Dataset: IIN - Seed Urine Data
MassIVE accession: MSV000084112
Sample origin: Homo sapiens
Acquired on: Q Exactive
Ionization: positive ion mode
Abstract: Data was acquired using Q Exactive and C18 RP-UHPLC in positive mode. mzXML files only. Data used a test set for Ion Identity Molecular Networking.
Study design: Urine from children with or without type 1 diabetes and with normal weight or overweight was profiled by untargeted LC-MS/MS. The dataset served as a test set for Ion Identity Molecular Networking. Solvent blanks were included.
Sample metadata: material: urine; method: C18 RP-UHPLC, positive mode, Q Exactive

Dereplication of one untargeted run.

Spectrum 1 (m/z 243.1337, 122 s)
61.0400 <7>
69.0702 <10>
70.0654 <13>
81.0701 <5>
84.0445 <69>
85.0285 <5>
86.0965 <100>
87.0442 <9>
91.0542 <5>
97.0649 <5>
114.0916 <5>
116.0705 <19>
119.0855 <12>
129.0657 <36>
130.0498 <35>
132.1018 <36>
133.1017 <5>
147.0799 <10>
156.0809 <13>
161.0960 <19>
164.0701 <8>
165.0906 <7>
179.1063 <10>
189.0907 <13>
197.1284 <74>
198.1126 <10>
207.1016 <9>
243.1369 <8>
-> C11H19N2O4+; most likely C11H18N2O4 as [M+H]+. No structure assigned. Confidence 0.84.
Annotated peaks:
69.0702: C5H9+
70.0654: C4H8N+
81.0701: C6H9+
84.0445: C4H6NO+
85.0285: C4H5O2+
86.0965: C5H12N+
87.0442: C4H7O2+
91.0542: C7H7+
97.0649: C6H9O+
114.0916: C6H12NO+
116.0705: C5H10NO2+
119.0855: C9H11+
129.0657: C5H9N2O2+
130.0498: C5H8NO3+
132.1018: C6H14NO2+
133.1017: C10H13+
147.0799: C10H11O+
164.0701: C9H10NO2+
165.0906: C10H13O2+
197.1284: C10H17N2O2+
198.1126: C10H16NO3+

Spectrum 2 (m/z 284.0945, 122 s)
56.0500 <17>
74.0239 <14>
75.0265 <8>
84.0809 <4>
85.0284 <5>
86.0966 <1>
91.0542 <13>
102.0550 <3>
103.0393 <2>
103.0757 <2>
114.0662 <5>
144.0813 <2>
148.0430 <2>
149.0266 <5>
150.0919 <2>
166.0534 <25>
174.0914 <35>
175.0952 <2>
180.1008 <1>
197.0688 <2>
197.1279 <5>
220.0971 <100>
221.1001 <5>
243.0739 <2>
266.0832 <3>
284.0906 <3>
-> C13H18NO4S+; most likely C13H17NO4S as [M+H]+. No structure assigned. Likely class: Carboxylic acids and derivatives. Confidence 0.99.
Structure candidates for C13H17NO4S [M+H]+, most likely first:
4-methylsulfinyl-2-[(2-phenylacetyl)amino]butanoic acid, CS(=O)CCC(NC(=O)Cc1ccccc1)C(=O)O (in silico), p=0.22
something else, p=0.78
Annotated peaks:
56.0500: C3H6N+
74.0239: C2H4NO2+
75.0265: C3H7S+
84.0809: C5H10N+
85.0284: C4H5O2+
91.0542: C7H7+
149.0266: C5H9O3S+
166.0534: C5H12NO3S+
174.0914: C11H12NO+
220.0971: C12H14NO3+

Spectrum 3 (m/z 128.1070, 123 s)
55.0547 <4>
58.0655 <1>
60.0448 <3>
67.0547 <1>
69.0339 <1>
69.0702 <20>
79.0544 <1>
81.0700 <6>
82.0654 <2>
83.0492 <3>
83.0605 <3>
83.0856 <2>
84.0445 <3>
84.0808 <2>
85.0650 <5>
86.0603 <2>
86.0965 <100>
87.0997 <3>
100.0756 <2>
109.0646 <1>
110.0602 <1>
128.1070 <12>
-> Composition C7H14NO+; not identified further. Confidence 1.00.
Structure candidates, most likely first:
3-Amino-5-methylhexanoic acid, CC(C)CC(N)CC(=O)O as [M+H-H2O]+, p=0.24
4-butylazetidin-2-one, CCCCC1CC(=O)N1 as [M+H]+, p=0.05
3-Amino-4-methylhexanoic acid, CCC(C)C(N)CC(=O)O as [M+H-H2O]+, p=0.04
4-(2-methylpropyl)azetidin-2-one, CC(C)CC1CC(=O)N1 as [M+H]+, p=0.03
something else, p=0.64
Annotated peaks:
69.0702: C5H9+
81.0700: C6H9+
85.0650: C5H9O+
86.0965: C5H12N+
128.1070: precursor

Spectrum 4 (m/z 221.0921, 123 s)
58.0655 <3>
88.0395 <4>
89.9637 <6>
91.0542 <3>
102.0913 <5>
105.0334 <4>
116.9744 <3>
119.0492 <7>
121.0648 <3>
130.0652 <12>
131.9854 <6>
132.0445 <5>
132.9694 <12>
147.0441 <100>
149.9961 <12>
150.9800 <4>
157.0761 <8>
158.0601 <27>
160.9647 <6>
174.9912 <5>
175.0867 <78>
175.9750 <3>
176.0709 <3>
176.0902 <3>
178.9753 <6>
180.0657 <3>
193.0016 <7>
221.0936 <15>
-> Tentative composition C11H13N2O3+. Confidence 0.81.
Annotated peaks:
88.0395: C3H6NO2+
119.0492: C8H7O+
130.0652: C9H8N+
132.0445: C8H6NO+
147.0441: C9H7O2+
157.0761: C10H9N2+
158.0601: C10H8NO+
175.0867: C10H11N2O+
221.0936: precursor

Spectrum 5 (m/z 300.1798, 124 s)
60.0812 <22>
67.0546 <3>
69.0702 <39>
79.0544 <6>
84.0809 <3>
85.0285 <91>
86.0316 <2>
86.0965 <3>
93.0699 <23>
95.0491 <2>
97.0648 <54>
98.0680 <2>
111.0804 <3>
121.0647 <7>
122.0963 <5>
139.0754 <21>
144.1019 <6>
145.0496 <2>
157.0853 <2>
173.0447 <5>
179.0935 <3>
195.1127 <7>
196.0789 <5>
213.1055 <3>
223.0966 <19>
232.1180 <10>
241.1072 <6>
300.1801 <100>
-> Level 3: CAR 8:2;O | C15H25NO5 | [M+H]+.
Annotated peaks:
60.0812: C3H10N+
69.0702: C5H9+
79.0544: C6H7+
85.0285: C4H5O2+
93.0699: C7H9+
97.0648: C6H9O+
121.0647: C8H9O+
122.0963: C8H12N+
139.0754: C8H11O2+
144.1019: C7H14NO2+
173.0447: C7H9O5+
223.0966: C12H15O4+
232.1180: C10H18NO5+
241.1072: C12H17O5+
300.1801: precursor

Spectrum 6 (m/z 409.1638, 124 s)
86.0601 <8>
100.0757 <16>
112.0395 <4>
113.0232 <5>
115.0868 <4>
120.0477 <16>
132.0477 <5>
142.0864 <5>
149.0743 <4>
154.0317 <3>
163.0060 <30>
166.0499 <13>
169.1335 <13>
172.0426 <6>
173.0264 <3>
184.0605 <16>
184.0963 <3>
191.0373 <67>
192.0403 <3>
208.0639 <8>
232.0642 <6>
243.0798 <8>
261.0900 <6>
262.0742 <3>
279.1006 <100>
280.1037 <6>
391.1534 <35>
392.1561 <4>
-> C16H29N2O8S+; most likely C16H28N2O8S as [M+H]+. No structure assigned. Confidence 0.95.
Annotated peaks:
86.0601: C4H8NO+
100.0757: C5H10NO+
113.0232: C5H5O3+
120.0477: C4H10NOS+
132.0477: C5H10NOS+
142.0864: C7H12NO2+
163.0060: C5H7O4S+
166.0499: C8H8NO3+
169.1335: C9H17N2O+
172.0426: C7H10NO2S+
184.0605: C8H10NO4+
191.0373: C7H11O4S+
208.0639: C7H14NO4S+
232.0642: C9H14NO4S+
243.0798: C10H15N2O3S+
261.0900: C10H17N2O4S+
279.1006: C10H19N2O5S+
391.1534: C16H27N2O7S+

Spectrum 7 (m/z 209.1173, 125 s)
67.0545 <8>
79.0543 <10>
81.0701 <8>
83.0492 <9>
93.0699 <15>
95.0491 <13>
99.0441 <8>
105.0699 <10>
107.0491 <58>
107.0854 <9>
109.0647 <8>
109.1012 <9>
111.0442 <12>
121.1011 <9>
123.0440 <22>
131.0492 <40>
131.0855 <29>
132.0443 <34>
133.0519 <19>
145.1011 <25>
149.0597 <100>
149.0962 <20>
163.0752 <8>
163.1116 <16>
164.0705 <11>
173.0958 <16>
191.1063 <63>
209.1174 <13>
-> Composition C12H17O3+; not identified further. Confidence 1.00.
Annotated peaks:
67.0545: C5H7+
79.0543: C6H7+
81.0701: C6H9+
83.0492: C5H7O+
93.0699: C7H9+
95.0491: C6H7O+
99.0441: C5H7O2+
105.0699: C8H9+
107.0491: C7H7O+
107.0854: C8H11+
109.0647: C7H9O+
109.1012: C8H13+
111.0442: C6H7O2+
121.1011: C9H13+
123.0440: C7H7O2+
131.0492: C9H7O+
131.0855: C10H11+
145.1011: C11H13+
149.0597: C9H9O2+
149.0962: C10H13O+
163.0752: C10H11O2+
163.1116: C11H15O+
173.0958: C12H13O+
191.1063: C12H15O2+
209.1174: precursor

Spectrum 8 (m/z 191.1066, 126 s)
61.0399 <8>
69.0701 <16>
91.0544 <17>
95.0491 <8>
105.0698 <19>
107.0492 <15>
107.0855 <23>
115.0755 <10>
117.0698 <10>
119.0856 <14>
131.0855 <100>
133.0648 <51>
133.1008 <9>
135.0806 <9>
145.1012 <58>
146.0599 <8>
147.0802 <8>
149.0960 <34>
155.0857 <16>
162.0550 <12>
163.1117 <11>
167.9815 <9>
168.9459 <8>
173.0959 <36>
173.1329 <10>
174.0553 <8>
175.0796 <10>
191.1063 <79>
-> Composition C12H15O2+; not identified further. Confidence 1.00. May be an in-source fragment of 7.
Annotated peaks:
69.0701: C5H9+
91.0544: C7H7+
95.0491: C6H7O+
105.0698: C8H9+
107.0492: C7H7O+
107.0855: C8H11+
115.0755: C6H11O2+
117.0698: C9H9+
119.0856: C9H11+
131.0855: C10H11+
133.0648: C9H9O+
133.1008: C10H13+
135.0806: C9H11O+
145.1012: C11H13+
147.0802: C10H11O+
149.0960: C10H13O+
155.0857: C12H11+
163.1117: C11H15O+
173.0959: C12H13O+
191.1063: precursor

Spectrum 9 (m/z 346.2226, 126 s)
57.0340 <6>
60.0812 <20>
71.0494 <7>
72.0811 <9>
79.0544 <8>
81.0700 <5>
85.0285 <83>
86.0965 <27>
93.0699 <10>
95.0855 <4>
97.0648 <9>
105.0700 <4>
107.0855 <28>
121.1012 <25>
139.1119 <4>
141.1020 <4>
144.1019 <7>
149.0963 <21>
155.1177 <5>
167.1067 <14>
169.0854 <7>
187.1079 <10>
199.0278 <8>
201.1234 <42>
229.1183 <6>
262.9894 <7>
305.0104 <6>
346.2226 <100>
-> CAR 10:1;O2, C17H31NO6, [M+H]+; acylcarnitine by its class-specific fragments.
Annotated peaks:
57.0340: C3H5O+
60.0812: C3H10N+
71.0494: C4H7O+
72.0811: C4H10N+
79.0544: C6H7+
81.0700: C6H9+
85.0285: C4H5O2+
86.0965: C5H12N+
93.0699: C7H9+
95.0855: C7H11+
97.0648: C6H9O+
105.0700: C8H9+
107.0855: C8H11+
121.1012: C9H13+
139.1119: C9H15O+
144.1019: C7H14NO2+
149.0963: C10H13O+
167.1067: C10H15O2+
169.0854: C9H13O3+
346.2226: precursor

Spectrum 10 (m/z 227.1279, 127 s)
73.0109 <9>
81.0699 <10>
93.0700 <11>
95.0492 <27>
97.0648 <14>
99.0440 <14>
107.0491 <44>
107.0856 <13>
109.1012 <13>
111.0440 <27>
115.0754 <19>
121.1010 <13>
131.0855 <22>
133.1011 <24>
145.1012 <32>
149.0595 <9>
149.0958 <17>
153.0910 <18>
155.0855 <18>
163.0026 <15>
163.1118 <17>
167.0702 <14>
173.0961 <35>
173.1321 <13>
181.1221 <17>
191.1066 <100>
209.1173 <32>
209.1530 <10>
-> Composition C12H19O4+; not identified further. Confidence 1.00.
Annotated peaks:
81.0699: C6H9+
93.0700: C7H9+
95.0492: C6H7O+
97.0648: C6H9O+
99.0440: C5H7O2+
107.0491: C7H7O+
107.0856: C8H11+
109.1012: C8H13+
111.0440: C6H7O2+
115.0754: C6H11O2+
121.1010: C9H13+
131.0855: C10H11+
133.1011: C10H13+
145.1012: C11H13+
149.0595: C9H9O2+
149.0958: C10H13O+
153.0910: C9H13O2+
155.0855: C12H11+
163.1118: C11H15O+
167.0702: C9H11O3+
173.0961: C12H13O+
181.1221: C11H17O2+
191.1066: C12H15O2+
209.1173: C12H17O3+

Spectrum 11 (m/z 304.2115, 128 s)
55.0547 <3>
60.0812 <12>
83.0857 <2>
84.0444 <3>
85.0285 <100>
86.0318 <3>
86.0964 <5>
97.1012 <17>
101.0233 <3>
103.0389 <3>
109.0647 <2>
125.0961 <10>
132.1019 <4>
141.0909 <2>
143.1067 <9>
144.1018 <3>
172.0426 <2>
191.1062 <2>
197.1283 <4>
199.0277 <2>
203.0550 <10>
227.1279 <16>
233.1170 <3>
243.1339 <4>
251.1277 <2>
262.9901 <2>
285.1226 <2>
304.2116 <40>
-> [M+H]+ of CAR 8:0;O, C15H29NO5 (rule-based lipid annotation).
Annotated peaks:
60.0812: C3H10N+
85.0285: C4H5O2+
86.0964: C5H12N+
97.1012: C7H13+
125.0961: C8H13O+
132.1019: C6H14NO2+
143.1067: C8H15O2+
227.1279: C12H19O4+
304.2116: precursor

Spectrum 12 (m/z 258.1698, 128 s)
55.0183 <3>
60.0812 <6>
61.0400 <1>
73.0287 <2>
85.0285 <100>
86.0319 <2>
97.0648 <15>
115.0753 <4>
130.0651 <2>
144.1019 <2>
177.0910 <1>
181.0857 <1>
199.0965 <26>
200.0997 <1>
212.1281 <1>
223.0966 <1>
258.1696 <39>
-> [M+H]+ of CAR 6:1, C13H23NO4 (rule-based lipid annotation). Double-bond position and branching are not determined.
Annotated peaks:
60.0812: C3H10N+
85.0285: C4H5O2+
97.0648: C6H9O+
115.0753: C6H11O2+
199.0965: C10H15O4+
258.1696: precursor

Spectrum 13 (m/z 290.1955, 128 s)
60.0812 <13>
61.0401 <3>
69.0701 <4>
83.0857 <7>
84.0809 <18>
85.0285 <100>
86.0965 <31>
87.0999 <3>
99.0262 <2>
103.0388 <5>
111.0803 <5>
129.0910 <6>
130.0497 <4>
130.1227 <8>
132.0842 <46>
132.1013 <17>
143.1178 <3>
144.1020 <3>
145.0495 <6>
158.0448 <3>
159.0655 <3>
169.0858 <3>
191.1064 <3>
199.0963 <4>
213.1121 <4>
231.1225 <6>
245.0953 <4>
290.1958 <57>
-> Level 3: CAR 7:0;O | C14H27NO5 | [M+H]+.
Annotated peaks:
60.0812: C3H10N+
83.0857: C6H11+
84.0809: C5H10N+
85.0285: C4H5O2+
86.0965: C5H12N+
103.0388: C4H7O3+
111.0803: C7H11O+
129.0910: C7H13O2+
130.1227: C7H16NO+
132.1013: C6H14NO2+
145.0495: C6H9O4+
231.1225: C11H19O5+
290.1958: precursor

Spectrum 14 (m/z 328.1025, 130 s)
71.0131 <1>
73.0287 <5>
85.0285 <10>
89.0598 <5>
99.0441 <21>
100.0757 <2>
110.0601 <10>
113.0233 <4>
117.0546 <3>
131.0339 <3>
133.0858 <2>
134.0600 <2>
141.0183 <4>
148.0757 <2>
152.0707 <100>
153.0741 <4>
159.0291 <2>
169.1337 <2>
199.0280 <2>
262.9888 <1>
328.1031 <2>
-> Putatively Acetaminophen glucuronide (C14H17NO8, [M+H]+): C1(Oc2ccc(NC(C)=O)cc2)OC(C(=O)O)C(O)C(O)C1O A positional isomer or stereoisomer could give the same spectrum. Belongs to Organic oxygen compounds > Organooxygen compounds.
Annotated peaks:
71.0131: C3H3O2+
73.0287: C3H5O2+
85.0285: C4H5O2+
110.0601: C6H8NO+
113.0233: C5H5O3+
131.0339: C5H7O4+
141.0183: C6H5O4+
152.0707: C8H10NO2+
159.0291: C6H7O5+
328.1031: precursor

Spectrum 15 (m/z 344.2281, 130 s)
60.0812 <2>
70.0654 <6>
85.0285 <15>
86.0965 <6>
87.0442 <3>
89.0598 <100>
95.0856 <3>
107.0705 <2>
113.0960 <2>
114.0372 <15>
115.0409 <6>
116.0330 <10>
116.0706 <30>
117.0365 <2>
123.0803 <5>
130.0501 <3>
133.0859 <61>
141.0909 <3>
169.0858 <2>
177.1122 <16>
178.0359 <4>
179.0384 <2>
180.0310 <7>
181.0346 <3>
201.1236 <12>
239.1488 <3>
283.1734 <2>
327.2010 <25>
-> Composition C14H34NO8+; not identified further. Likely class: Organooxygen compounds. Confidence 1.00.
Annotated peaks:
85.0285: C4H5O2+
89.0598: C4H9O2+
123.0803: C8H11O+
133.0859: C6H13O3+
177.1122: C8H17O4+
327.2010: C14H31O8+

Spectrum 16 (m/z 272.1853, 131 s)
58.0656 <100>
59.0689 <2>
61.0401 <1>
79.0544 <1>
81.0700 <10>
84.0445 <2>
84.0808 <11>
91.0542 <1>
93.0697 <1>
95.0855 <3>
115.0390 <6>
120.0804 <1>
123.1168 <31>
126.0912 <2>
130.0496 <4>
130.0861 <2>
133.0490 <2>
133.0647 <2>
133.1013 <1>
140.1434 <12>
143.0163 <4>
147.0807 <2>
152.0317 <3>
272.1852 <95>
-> C14H26NO4+; most likely C14H25NO4 as [M+H]+. No structure assigned. Likely class: Fatty Acyls. Confidence 0.97.
Structure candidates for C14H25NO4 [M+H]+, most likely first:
COC(=O)CCC(=O)OC1CC(C)(C)NC(C)(C)C1, p=0.25
CC1(C)CC(OC(=O)CCCC(=O)O)CC(C)(C)N1, p=0.23
CC(CC(=O)OC1CC(C)(C)NC(C)(C)C1)C(=O)O, p=0.04
something else, p=0.48
Annotated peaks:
58.0656: C3H8N+
81.0700: C6H9+
84.0808: C5H10N+
115.0390: C5H7O3+
123.1168: C9H15+
140.1434: C9H18N+
272.1852: precursor

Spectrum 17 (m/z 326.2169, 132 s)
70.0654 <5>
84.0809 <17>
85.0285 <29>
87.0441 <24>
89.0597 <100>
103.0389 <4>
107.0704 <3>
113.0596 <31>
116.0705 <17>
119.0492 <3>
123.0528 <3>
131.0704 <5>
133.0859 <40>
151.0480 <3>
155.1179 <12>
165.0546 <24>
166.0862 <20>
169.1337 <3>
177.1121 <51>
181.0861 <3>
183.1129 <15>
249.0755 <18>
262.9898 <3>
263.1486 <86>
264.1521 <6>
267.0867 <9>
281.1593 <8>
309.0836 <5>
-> Composition C14H32NO7+; not identified further. Another ion of the same compound would help confirm this. Confidence 0.92.
Annotated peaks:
70.0654: C4H8N+
84.0809: C5H10N+
85.0285: C4H5O2+
87.0441: C4H7O2+
89.0597: C4H9O2+
113.0596: C6H9O2+
116.0705: C5H10NO2+
131.0704: C6H11O3+
133.0859: C6H13O3+
165.0546: C9H9O3+
166.0862: C9H12NO2+
177.1121: C8H17O4+
263.1486: C12H23O6+
281.1593: C12H25O7+

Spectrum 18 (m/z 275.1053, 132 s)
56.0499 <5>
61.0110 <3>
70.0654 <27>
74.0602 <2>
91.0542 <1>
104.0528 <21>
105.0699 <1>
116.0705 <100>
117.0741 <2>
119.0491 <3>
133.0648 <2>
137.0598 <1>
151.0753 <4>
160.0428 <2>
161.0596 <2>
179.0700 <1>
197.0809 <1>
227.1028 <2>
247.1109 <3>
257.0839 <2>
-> C11H19N2O4S+; most likely C11H18N2O4S as [M+H]+. No structure assigned. Likely class: Carboxylic acids and derivatives. Confidence 0.99.
Structure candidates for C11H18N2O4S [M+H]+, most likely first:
CSCCC(NC=O)C(=O)N1CCCC1C(=O)O (in silico), p=0.23
something else, p=0.77
Annotated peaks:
56.0499: C3H6N+
70.0654: C4H8N+
104.0528: C4H10NS+
116.0705: C5H10NO2+

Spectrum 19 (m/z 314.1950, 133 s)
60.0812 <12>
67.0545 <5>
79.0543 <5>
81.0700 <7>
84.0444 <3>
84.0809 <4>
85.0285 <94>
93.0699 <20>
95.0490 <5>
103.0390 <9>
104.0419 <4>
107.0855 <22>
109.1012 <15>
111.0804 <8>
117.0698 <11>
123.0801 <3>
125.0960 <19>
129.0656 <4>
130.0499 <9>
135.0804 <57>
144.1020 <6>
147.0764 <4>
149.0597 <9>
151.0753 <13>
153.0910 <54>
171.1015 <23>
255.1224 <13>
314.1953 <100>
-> CAR 9:2;O, C16H27NO5, [M+H]+; acylcarnitine by its class-specific fragments. Only the carbons, unsaturation and extra oxygens of the chain are known.
Annotated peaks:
60.0812: C3H10N+
67.0545: C5H7+
79.0543: C6H7+
81.0700: C6H9+
84.0809: C5H10N+
85.0285: C4H5O2+
93.0699: C7H9+
95.0490: C6H7O+
103.0390: C4H7O3+
107.0855: C8H11+
109.1012: C8H13+
111.0804: C7H11O+
117.0698: C9H9+
125.0960: C8H13O+
130.0499: C5H8NO3+
135.0804: C9H11O+
144.1020: C7H14NO2+
149.0597: C9H9O2+
151.0753: C9H11O2+
153.0910: C9H13O2+
171.1015: C9H15O3+
255.1224: C13H19O5+
314.1953: precursor

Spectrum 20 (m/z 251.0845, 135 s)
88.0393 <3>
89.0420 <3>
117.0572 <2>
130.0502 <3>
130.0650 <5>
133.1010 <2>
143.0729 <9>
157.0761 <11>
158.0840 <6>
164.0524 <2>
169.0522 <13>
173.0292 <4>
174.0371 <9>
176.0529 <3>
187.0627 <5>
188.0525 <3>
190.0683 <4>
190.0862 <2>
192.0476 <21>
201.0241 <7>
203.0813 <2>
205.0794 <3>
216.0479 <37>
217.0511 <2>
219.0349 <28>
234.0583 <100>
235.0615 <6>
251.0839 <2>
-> C12H15N2O2S+; most likely C12H14N2O2S as [M+H]+. No structure assigned. Confidence 1.00.
Structure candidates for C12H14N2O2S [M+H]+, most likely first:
CSc1[nH]c2ccccc2c1CC(N)C(=O)O (in silico), p=0.18
something else, p=0.82
Annotated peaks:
130.0650: C9H8N+
157.0761: C10H9N2+
169.0522: C11H7NO+•
174.0371: C10H8NS+
190.0683: C11H12NS+
192.0476: C10H10NOS+
216.0479: C12H10NOS+
219.0349: C11H9NO2S+•
234.0583: C12H12NO2S+
251.0839: precursor
